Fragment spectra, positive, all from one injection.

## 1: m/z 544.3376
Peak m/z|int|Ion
57.0344|4|
57.0707|5|C4H9+
67.0550|4|
69.0706|8|C5H9+
71.0738|2|
71.0863|2|
81.0705|5|C6H9+
83.0861|7|C6H11+
86.0970|35|C5H12N+
87.1005|3|
89.0603|5|
93.0704|2|
95.0860|7|C7H11+
97.1016|5|C7H13+
104.1073|7|C5H14NO+
109.1018|3|
121.1017|4|C9H13+
133.0862|2|
135.1171|3|
146.9818|100|C2H5NaO4P+
149.1330|3|
184.0735|9|
207.9984|7|C3H8NNaO6P+
339.2893|21|C21H39O3+
340.2935|6|
485.2637|16|C23H43NaO7P+ loss of C3H9N
486.2683|3|
544.3378|4|C26H52NNaO7P+ (precursor)
Call: [M+Na]+ of LPC 18:1, C26H52NO7P. Estimated probability 0.91. RT = 319 s

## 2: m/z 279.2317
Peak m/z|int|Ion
55.0550|22|C4H7+
57.0707|61|C4H9+
67.0550|63|C5H7+
69.0706|42|C5H9+
71.0862|16|C5H11+
81.0705|100|C6H9+ loss of C12H22O2
83.0861|47|C6H11+ loss of C12H20O2
93.0704|24|C7H9+ loss of C11H22O2
95.0860|98|C7H11+ loss of C11H20O2
97.1017|24|C7H13+ loss of C11H18O2
107.0859|22|C8H11+ loss of C10H20O2
109.1015|75|C8H13+ loss of C10H18O2
119.0857|20|C9H11+ loss of C9H20O2
121.1014|30|C9H13+ loss of C9H18O2
123.1170|37|C9H15+ loss of C9H16O2
127.1119|21|C8H15O+ loss of C10H16O
133.1013|31|C10H13+ loss of C8H18O2
135.1169|21|C10H15+ loss of C8H16O2
147.1170|19|C11H15+ loss of C7H16O2
149.0234|22|
149.1326|17|C11H17+ loss of C7H14O2
161.1326|16|C12H17+ loss of C6H14O2
163.1480|14|C12H19+ loss of C6H12O2
175.1482|15|C13H19+ loss of C5H12O2
219.0565|22|
245.2262|39|
263.2370|37|
279.2315|28|C18H31O2+ (precursor)
Call: Ion formula C18H31O2+; adduct and structure open. Likely class: Fatty Acyls. Estimated probability 1.00. RT = 320 s

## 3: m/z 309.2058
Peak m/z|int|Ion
55.0551|59|C4H7+
57.0707|62|C4H9+
58.0161|15|
60.0452|67|
69.0706|100|C5H9+
71.0863|35|C5H11+
80.9483|21|
83.0861|99|C6H11+
85.1018|34|C6H13+
90.9772|31|
91.8872|64|
97.1016|92|C7H13+
105.0447|20|
107.0860|21|C8H11+
109.1015|25|C8H13+
111.1172|60|C8H15+ loss of C10H14O4
153.1873|22|
165.0912|36|C10H13O2+ loss of C8H16O2
268.2999|77|
269.3047|22|
275.1992|21|
282.8650|25|
291.1954|60|C18H27O3+ loss of H2O
Call: Ion formula C18H29O4+; adduct and structure open. Estimated probability 1.00. RT = 322 s

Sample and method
Organism or sample type: Homo sapiens
Mass spectrometer: Q Exactive
Study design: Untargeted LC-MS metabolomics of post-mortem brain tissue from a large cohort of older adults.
Material: brain tissue
Dataset: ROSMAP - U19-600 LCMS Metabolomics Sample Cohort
